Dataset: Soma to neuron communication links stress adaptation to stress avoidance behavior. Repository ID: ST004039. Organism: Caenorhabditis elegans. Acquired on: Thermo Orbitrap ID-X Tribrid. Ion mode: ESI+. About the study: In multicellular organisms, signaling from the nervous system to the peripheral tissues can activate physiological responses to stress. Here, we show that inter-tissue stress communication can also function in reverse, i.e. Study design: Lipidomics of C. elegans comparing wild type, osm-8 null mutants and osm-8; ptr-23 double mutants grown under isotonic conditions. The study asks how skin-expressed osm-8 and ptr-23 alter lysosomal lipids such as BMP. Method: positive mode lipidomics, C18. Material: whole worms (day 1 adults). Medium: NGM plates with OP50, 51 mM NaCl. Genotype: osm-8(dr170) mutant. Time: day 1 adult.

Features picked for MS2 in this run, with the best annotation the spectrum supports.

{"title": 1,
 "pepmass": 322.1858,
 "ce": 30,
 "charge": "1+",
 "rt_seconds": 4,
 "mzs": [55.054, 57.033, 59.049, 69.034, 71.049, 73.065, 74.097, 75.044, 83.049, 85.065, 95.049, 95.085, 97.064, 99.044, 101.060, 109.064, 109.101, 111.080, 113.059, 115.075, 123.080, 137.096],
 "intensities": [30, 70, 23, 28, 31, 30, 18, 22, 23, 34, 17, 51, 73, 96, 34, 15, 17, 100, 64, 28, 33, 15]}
The ion is C14H28NO7+.

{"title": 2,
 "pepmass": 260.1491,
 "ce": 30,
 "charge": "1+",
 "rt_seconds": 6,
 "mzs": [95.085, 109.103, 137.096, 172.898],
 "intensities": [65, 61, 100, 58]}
The ion is C12H22NO5+.

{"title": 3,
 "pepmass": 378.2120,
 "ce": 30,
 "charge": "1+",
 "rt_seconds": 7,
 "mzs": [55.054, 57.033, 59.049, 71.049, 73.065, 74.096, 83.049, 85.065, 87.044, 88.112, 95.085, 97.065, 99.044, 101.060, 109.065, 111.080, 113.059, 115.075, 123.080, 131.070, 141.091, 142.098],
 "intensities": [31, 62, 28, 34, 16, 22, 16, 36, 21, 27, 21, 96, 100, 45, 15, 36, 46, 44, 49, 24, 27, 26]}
Ion formula probably C17H32NO8+.

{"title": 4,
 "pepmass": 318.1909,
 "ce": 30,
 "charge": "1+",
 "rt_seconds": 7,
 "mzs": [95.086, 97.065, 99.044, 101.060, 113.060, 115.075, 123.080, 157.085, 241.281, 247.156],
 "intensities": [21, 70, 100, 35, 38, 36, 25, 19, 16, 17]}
Ion formula probably C15H28NO6+.

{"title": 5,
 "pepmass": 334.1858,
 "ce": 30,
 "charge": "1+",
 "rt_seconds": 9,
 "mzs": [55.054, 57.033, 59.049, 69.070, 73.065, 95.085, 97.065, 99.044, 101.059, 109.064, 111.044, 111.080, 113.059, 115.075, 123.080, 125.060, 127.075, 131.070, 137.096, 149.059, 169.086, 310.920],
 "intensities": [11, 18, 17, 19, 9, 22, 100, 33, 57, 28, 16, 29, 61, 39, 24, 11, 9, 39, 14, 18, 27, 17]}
The ion is C15H28NO7+.

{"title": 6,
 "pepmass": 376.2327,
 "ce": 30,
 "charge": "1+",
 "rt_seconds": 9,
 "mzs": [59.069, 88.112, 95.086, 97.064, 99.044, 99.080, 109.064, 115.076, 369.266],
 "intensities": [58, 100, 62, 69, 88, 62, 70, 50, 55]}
Ion formula probably C18H34NO7+.

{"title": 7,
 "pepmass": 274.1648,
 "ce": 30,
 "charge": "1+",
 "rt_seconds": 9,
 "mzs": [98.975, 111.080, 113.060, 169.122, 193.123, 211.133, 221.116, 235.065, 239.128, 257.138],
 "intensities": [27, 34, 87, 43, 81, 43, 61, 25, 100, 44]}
Likely formula C13H20O5 ([M+NH4]+, ion C13H24NO5+).
Chance of each structure for C13H20O5 [M+NH4]+: CC1CC(C)(C2OC(=O)C(C)C(O)C2C)OC1=O: 0.19 | CC(=O)C1(C)CC2(O)CC(C)(C(C)=O)OC2(C)O1: 0.08 | not listed: 0.73

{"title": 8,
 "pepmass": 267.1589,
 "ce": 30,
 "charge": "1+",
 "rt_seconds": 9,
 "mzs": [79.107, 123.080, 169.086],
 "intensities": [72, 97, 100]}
The ion is C15H23O4+.

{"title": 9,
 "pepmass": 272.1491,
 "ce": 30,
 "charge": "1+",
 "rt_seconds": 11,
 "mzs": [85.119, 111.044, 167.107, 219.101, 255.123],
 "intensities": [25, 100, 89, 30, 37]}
Ion formula probably C13H22NO5+.

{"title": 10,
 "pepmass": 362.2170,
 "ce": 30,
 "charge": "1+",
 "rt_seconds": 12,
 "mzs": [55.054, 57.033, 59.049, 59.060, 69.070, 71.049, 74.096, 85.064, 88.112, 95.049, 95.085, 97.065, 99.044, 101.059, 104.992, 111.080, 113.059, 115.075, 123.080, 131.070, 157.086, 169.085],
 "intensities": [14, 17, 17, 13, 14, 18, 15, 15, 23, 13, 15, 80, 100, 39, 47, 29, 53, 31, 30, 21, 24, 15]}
Ion formula probably C17H32NO7+.

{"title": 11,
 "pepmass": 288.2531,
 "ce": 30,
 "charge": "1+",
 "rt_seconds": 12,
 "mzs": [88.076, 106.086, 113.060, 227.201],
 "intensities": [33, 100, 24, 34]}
[M+H]+ of C16H33NO3: Lauryl diethanolamide, CCCCCCCCCCCC(=O)N(CCO)CCO, or an isomer much like it. Likely class: Fatty Acyls.
Chance of each structure for C16H33NO3 [M+H]+: Lauryl diethanolamide, CCCCCCCCCCCC(=O)N(CCO)CCO: 0.16 | not listed: 0.84

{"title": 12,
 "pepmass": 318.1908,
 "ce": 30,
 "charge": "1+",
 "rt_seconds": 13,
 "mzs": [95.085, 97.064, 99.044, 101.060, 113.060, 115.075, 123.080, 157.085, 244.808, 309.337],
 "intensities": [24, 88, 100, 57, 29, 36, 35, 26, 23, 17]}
Ion formula probably C15H28NO6+.
